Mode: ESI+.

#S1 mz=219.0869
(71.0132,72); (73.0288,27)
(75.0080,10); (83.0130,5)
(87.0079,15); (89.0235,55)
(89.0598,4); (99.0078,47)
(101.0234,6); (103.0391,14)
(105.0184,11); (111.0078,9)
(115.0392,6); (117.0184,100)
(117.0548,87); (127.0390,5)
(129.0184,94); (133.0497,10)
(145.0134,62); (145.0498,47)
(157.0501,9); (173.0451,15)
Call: Likely formula C9H14O6 ([M+H]+, ion C9H15O6+). Retention 7.6 min.
Fragment ions: m/z 71.0132 C3H3O2+; m/z 73.0288 C3H5O2+; m/z 75.0080 C2H3O3+; m/z 83.0130 C4H3O2+; m/z 87.0079 C3H3O3+; m/z 89.0235 C3H5O3+; m/z 89.0598 C4H9O2+; m/z 99.0078 C4H3O3+; m/z 101.0234 C4H5O3+; m/z 103.0391 C4H7O3+; m/z 105.0184 C3H5O4+; m/z 111.0078 C5H3O3+; m/z 115.0392 C5H7O3+; m/z 117.0184 C4H5O4+; m/z 117.0548 C5H9O3+; m/z 127.0390 C6H7O3+ loss of C3H8O3; m/z 129.0184 C5H5O4+ loss of C4H10O2; m/z 133.0497 C5H9O4+ loss of C4H6O2; m/z 145.0134 C5H5O5+ loss of C4H10O; m/z 145.0498 C6H9O4+ loss of C3H6O2; m/z 157.0501 C7H9O4+ loss of C2H6O2; m/z 173.0451 C7H9O5+ loss of C2H6O

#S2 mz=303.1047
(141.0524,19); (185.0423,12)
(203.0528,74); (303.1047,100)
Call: Likely formula C11H20O8 ([M+Na]+, ion C11H20NaO8+). Likely class: Fatty Acyls. Retention 7.3 min.
Fragment ions: m/z 141.0524 C5H10NaO3+; m/z 185.0423 C6H10NaO5+; m/z 203.0528 C6H12NaO6+; m/z 303.1047 C11H20NaO8+ precursor

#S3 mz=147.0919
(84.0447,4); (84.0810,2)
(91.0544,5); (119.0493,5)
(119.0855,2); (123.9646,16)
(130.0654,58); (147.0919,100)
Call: Likely formula C9H10N2 ([M+H]+, ion C9H11N2+). Retention 7.4 min.
Fragment ions: m/z 91.0544 C7H7+ loss of C2H4N2; m/z 130.0654 C9H8N+ loss of NH3; m/z 147.0919 C9H11N2+ precursor
Structure candidates for C9H10N2 [M+H]+, most likely first: (1H-Indol-3-yl)methanamine, NCc1c[nH]c2ccccc12, p=25%; something else, p=75%

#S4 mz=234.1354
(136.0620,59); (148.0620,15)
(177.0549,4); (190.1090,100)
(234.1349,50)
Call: Likely formula C11H15N5O ([M+H]+, ion C11H16N5O+). Likely class: Imidazopyrimidines. Retention 7.5 min.
Fragment ions: m/z 136.0620 C5H6N5+ loss of C6H10O; m/z 148.0620 C6H6N5+ loss of C5H10O; m/z 190.1090 C9H12N5+ loss of C2H4O; m/z 234.1349 C11H16N5O+ precursor

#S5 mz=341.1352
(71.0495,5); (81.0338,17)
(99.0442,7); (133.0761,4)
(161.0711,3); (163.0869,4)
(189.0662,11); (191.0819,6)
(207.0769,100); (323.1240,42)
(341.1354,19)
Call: Likely formula C15H20N2O7 ([M+H]+, ion C15H21N2O7+). Retention 7.6 min.
Fragment ions: m/z 71.0495 C4H7O+; m/z 81.0338 C5H5O+; m/z 99.0442 C5H7O2+; m/z 189.0662 C10H9N2O2+; m/z 191.0819 C10H11N2O2+; m/z 207.0769 C10H11N2O3+; m/z 323.1240 C15H19N2O6+ loss of H2O; m/z 341.1354 C15H21N2O7+ precursor

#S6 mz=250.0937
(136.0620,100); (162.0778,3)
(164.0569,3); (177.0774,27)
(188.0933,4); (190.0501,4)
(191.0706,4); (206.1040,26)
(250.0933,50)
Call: Likely formula C10H11N5O3 ([M+H]+, ion C10H12N5O3+). Retention 7.3 min.
Fragment ions: m/z 136.0620 C5H6N5+; m/z 177.0774 C8H9N4O+ loss of C2H3NO2; m/z 188.0933 C9H10N5+ loss of CH2O3; m/z 206.1040 C9H12N5O+ loss of CO2; m/z 250.0933 C10H12N5O3+ precursor

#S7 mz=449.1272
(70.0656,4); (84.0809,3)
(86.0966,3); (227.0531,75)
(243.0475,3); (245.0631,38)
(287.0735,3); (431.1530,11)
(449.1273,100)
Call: Likely formula C16H26O13 ([M+Na]+, ion C16H26NaO13+). Retention 7.3 min.
Fragment ions: m/z 227.0531 C8H12NaO6+; m/z 243.0475 C8H12NaO7+; m/z 245.0631 C8H14NaO7+; m/z 287.0735 C10H16NaO8+; m/z 449.1273 C16H26NaO13+ precursor
Structure candidates for C16H26O13 [M+Na]+, most likely first: CC(=O)OCC1OC(OC2(CO)OC(CO)C(O)C2OC(C)=O)C(O)C(O)C1O, p=15%; CC(=O)OCC1OC(OC2(CO)OC(CO)C(OC(C)=O)C2O)C(O)C(O)C1O, p=10%; 6',6''-diacetyl-beta-sophorose, CC(=O)OCC1OC(OC2C(O)OC(COC(C)=O)C(O)C2O)C(O)C(O)C1O, p=4%; CC(=O)OCC1OC(CO)(OC2OC(CO)C(O)C(OC(C)=O)C2O)C(O)C1O, p=4%; something else, p=67%

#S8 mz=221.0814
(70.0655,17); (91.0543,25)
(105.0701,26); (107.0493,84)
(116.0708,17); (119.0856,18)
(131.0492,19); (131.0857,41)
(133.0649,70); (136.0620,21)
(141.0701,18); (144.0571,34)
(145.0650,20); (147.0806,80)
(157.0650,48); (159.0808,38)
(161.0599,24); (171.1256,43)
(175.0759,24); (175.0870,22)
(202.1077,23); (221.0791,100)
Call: No annotation. Retention 7.4 min.

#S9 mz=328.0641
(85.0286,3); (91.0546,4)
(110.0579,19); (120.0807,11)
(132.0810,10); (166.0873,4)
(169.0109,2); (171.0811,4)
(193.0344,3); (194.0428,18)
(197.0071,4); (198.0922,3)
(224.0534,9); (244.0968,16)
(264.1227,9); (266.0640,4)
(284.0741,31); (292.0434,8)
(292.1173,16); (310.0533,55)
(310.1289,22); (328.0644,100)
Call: Likely formula C11H15NO9 ([M+Na]+, ion C11H15NNaO9+). Likely class: Carboxylic acids and derivatives. Retention 5.9 min.
Fragment ions: m/z 85.0286 C4H5O2+; m/z 91.0546 C7H7+; m/z 110.0579 C4H9NNaO+; m/z 120.0807 C8H10N+; m/z 132.0810 C9H10N+; m/z 166.0873 C9H12NO2+; m/z 169.0109 C5H6NaO5+; m/z 193.0344 C6H9O7+; m/z 194.0428 C7H9NNaO4+; m/z 224.0534 C8H11NNaO5+; m/z 266.0640 C10H13NNaO6+ loss of CH2O3; m/z 284.0741 C10H15NNaO7+ loss of CO2; m/z 310.0533 C11H13NNaO8+ loss of H2O; m/z 328.0644 C11H15NNaO9+ precursor

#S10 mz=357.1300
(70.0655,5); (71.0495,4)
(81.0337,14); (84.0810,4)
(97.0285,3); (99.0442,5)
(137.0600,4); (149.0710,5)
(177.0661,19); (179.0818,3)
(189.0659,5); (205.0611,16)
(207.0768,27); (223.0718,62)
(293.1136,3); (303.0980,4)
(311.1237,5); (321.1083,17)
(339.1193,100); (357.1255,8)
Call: Level 4: C15H20N2O8 | [M+H]+. Retention 7.5 min.
Fragment ions: m/z 70.0655 C4H8N+; m/z 81.0337 C5H5O+; m/z 84.0810 C5H10N+; m/z 99.0442 C5H7O2+; m/z 137.0600 C8H9O2+; m/z 149.0710 C8H9N2O+; m/z 177.0661 C9H9N2O2+; m/z 189.0659 C10H9N2O2+; m/z 205.0611 C10H9N2O3+; m/z 207.0768 C10H11N2O3+; m/z 223.0718 C10H11N2O4+; m/z 311.1237 C14H19N2O6+ loss of CH2O2; m/z 321.1083 C15H17N2O6+ loss of 2 H2O; m/z 339.1193 C15H19N2O7+ loss of H2O

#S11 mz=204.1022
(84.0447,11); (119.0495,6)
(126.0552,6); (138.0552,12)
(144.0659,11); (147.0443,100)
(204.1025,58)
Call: Ion formula C12H14NO2+; adduct and structure open. Retention 5.3 min.
Fragment ions: m/z 84.0447 C4H6NO+; m/z 119.0495 C8H7O+ loss of C4H7NO; m/z 126.0552 C6H8NO2+ loss of C6H6; m/z 138.0552 C7H8NO2+ loss of C5H6; m/z 147.0443 C9H7O2+ loss of C3H7N; m/z 204.1025 C12H14NO2+ precursor

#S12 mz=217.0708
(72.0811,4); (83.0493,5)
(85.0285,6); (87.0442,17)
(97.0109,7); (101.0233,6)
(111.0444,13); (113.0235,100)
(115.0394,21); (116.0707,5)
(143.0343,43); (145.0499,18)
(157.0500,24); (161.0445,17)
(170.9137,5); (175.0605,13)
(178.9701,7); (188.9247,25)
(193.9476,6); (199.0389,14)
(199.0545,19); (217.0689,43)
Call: Ion formula C9H13O6+; adduct and structure open. Retention 7.0 min.
Fragment ions: m/z 83.0493 C5H7O+; m/z 85.0285 C4H5O2+; m/z 87.0442 C4H7O2+; m/z 101.0233 C4H5O3+; m/z 111.0444 C6H7O2+; m/z 113.0235 C5H5O3+; m/z 115.0394 C5H7O3+; m/z 143.0343 C6H7O4+ loss of C3H6O2; m/z 145.0499 C6H9O4+ loss of C3H4O2; m/z 157.0500 C7H9O4+ loss of C2H4O2; m/z 161.0445 C6H9O5+ loss of C3H4O; m/z 175.0605 C7H11O5+ loss of C2H2O; m/z 217.0689 C9H13O6+ precursor

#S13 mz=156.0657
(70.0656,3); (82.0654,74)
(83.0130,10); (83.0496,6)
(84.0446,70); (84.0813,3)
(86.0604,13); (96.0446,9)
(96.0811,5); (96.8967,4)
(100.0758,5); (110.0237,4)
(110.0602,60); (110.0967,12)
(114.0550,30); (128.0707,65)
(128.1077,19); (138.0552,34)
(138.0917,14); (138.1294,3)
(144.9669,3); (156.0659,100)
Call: Ion formula C7H10NO3+; adduct and structure open. Retention 6.1 min.
Fragment ions: m/z 70.0656 C4H8N+ loss of C3H2O3; m/z 82.0654 C5H8N+ loss of C2H2O3; m/z 83.0130 C4H3O2+ loss of C3H7NO; m/z 83.0496 C5H7O+ loss of C2H3NO2; m/z 84.0446 C4H6NO+ loss of C3H4O2; m/z 84.0813 C5H10N+ loss of C2O3; m/z 86.0604 C4H8NO+ loss of C3H2O2; m/z 96.0446 C5H6NO+ loss of C2H4O2; m/z 100.0758 C5H10NO+ loss of C2O2; m/z 110.0237 C5H4NO2+ loss of C2H6O; m/z 110.0602 C6H8NO+ loss of CH2O2; m/z 114.0550 C5H8NO2+ loss of C2H2O; m/z 128.0707 C6H10NO2+ loss of CO; m/z 138.0552 C7H8NO2+ loss of H2O; m/z 156.0659 C7H10NO3+ precursor

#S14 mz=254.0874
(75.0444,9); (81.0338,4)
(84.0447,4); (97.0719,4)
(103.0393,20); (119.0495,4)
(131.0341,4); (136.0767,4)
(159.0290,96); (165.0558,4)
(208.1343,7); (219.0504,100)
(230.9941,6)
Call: Likely formula C8H12O8 ([M+NH4]+, ion C8H16NO8+). Retention 5.7 min.
Fragment ions: m/z 75.0444 C3H7O2+; m/z 81.0338 C5H5O+; m/z 103.0393 C4H7O3+; m/z 131.0341 C5H7O4+; m/z 159.0290 C6H7O5+ loss of C2H9NO3; m/z 219.0504 C8H11O7+ loss of H2O + NH3
Structure candidates for C8H12O8 [M+NH4]+, most likely first: COC(=O)C(O)C(O)(C(=O)OC)C(=O)OC (in silico), p=13%; COC(=O)C(O)C(O)(CC(=O)O)C(=O)OC, p=9%; something else, p=78%

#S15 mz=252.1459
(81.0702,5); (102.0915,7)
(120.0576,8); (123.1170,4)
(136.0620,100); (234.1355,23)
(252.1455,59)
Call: Likely formula C11H17N5O2 ([M+H]+, ion C11H18N5O2+). Likely class: Imidazopyrimidines. Retention 7.7 min.
Fragment ions: m/z 81.0702 C6H9+; m/z 102.0915 C5H12NO+; m/z 136.0620 C5H6N5+; m/z 234.1355 C11H16N5O+ loss of H2O; m/z 252.1455 C11H18N5O2+ precursor

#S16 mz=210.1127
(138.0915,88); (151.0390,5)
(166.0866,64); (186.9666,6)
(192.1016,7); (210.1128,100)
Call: Ion formula C11H16NO3+; adduct and structure open. Retention 6.2 min.
Fragment ions: m/z 138.0915 C8H12NO+ loss of C3H4O2; m/z 151.0390 C8H7O3+ loss of C3H9N; m/z 166.0866 C9H12NO2+ loss of C2H4O; m/z 192.1016 C11H14NO2+ loss of H2O; m/z 210.1128 C11H16NO3+ precursor
Structure candidates for C11H15NO3 [M+H]+, most likely first: p-Lactophenetide, CCOc1ccc(NC(=O)C(C)O)cc1, p=10%; something else, p=90%

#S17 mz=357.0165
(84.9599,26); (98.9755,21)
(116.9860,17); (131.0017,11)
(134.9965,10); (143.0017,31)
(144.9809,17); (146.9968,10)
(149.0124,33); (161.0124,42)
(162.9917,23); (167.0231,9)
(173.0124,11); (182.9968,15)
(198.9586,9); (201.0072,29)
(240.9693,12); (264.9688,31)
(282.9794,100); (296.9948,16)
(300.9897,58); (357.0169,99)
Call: No confident match or formula. Retention 5.0 min.

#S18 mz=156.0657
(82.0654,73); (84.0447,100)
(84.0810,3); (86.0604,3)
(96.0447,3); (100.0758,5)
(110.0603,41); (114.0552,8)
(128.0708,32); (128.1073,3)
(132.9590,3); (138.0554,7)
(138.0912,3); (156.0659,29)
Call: Ion formula C7H10NO3+; adduct and structure open. Retention 4.9 min.
Fragment ions: m/z 82.0654 C5H8N+ loss of C2H2O3; m/z 84.0447 C4H6NO+ loss of C3H4O2; m/z 100.0758 C5H10NO+ loss of C2O2; m/z 110.0603 C6H8NO+ loss of CH2O2; m/z 114.0552 C5H8NO2+ loss of C2H2O; m/z 128.0708 C6H10NO2+ loss of CO; m/z 138.0554 C7H8NO2+ loss of H2O; m/z 156.0659 C7H10NO3+ precursor

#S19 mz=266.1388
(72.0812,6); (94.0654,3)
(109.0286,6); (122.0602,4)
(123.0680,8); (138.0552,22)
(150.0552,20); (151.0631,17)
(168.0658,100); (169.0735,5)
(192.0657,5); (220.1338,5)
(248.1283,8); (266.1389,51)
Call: Ion formula C14H20NO4+; adduct and structure open. Likely class: Pyridines and derivatives. Retention 7.7 min.
Fragment ions: m/z 72.0812 C4H10N+; m/z 109.0286 C6H5O2+; m/z 138.0552 C7H8NO2+; m/z 150.0552 C8H8NO2+; m/z 151.0631 C8H9NO2+•; m/z 168.0658 C8H10NO3+ loss of C6H10O; m/z 192.0657 C10H10NO3+ loss of C4H10O; m/z 220.1338 C13H18NO2+ loss of CH2O2; m/z 248.1283 C14H18NO3+ loss of H2O; m/z 266.1389 C14H20NO4+ precursor

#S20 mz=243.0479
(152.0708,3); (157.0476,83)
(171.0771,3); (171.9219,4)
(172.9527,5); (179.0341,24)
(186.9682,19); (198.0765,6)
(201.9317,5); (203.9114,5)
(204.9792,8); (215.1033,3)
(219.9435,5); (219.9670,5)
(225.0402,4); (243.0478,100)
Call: No annotation. Retention 5.3 min.

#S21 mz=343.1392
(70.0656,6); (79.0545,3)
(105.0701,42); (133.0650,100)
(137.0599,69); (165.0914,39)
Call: Ion formula C16H23O8+; adduct and structure open. Retention 7.5 min.
Fragment ions: m/z 105.0701 C8H9+; m/z 133.0650 C9H9O+; m/z 137.0599 C8H9O2+; m/z 165.0914 C10H13O2+

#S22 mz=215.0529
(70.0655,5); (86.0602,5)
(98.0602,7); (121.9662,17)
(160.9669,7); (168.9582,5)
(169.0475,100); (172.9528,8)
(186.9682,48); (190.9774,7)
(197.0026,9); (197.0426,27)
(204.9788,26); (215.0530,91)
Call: Likely formula C7H12O6 ([M+Na]+, ion C7H12NaO6+). Retention 5.3 min.
Fragment ions: m/z 169.0475 C6H10NaO4+ loss of CH2O2; m/z 197.0426 C7H10NaO5+ loss of H2O; m/z 215.0530 C7H12NaO6+ precursor

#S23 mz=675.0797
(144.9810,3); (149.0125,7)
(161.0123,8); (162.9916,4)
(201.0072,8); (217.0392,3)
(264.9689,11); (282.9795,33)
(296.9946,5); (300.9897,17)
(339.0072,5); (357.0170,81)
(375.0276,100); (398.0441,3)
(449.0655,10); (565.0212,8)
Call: Unassigned. Retention 5.0 min.

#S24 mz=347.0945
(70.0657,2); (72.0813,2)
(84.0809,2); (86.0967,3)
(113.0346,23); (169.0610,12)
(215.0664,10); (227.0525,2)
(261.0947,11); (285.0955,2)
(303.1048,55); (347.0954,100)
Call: Likely formula C12H20O10 ([M+Na]+, ion C12H20NaO10+). Retention 7.3 min.
Fragment ions: m/z 261.0947 C9H18NaO7+ loss of C3H2O3; m/z 303.1048 C11H20NaO8+ loss of CO2; m/z 347.0954 C12H20NaO10+ precursor

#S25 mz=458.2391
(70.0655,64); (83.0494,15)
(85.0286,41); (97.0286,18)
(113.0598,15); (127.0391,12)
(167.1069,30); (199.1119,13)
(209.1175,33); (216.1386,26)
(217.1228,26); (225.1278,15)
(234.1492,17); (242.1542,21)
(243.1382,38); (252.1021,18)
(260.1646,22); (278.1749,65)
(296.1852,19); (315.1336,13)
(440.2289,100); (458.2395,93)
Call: Ion formula C22H36NO9+; adduct and structure open. Retention 7.5 min.
Fragment ions: m/z 70.0655 C4H8N+; m/z 83.0494 C5H7O+; m/z 85.0286 C4H5O2+; m/z 97.0286 C5H5O2+; m/z 113.0598 C6H9O2+; m/z 127.0391 C6H7O3+; m/z 167.1069 C10H15O2+; m/z 199.1119 C14H15O+; m/z 209.1175 C12H17O3+; m/z 216.1386 C14H18NO+; m/z 217.1228 C14H17O2+; m/z 225.1278 C16H17O+; m/z 234.1492 C14H20NO2+; m/z 242.1542 C16H20NO+; m/z 243.1382 C16H19O2+; m/z 260.1646 C16H22NO2+; m/z 278.1749 C16H24NO3+; m/z 296.1852 C16H26NO4+; m/z 440.2289 C22H34NO8+ loss of H2O; m/z 458.2395 C22H36NO9+ precursor

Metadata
Species named by the depositors: Solanum lycopersicum
Acquired on: Q Exactive
Preparation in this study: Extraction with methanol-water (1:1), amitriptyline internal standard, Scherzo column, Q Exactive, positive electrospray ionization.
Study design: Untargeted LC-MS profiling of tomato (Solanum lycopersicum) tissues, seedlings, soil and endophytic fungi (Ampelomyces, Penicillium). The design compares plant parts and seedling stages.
Method: Scherzo column, positive ESI, Q Exactive
Material: soil
Extract: methanol-water (1:1)
Title: Tomato Endophyte Positive Mode
Tags: Tomato, Endophyte
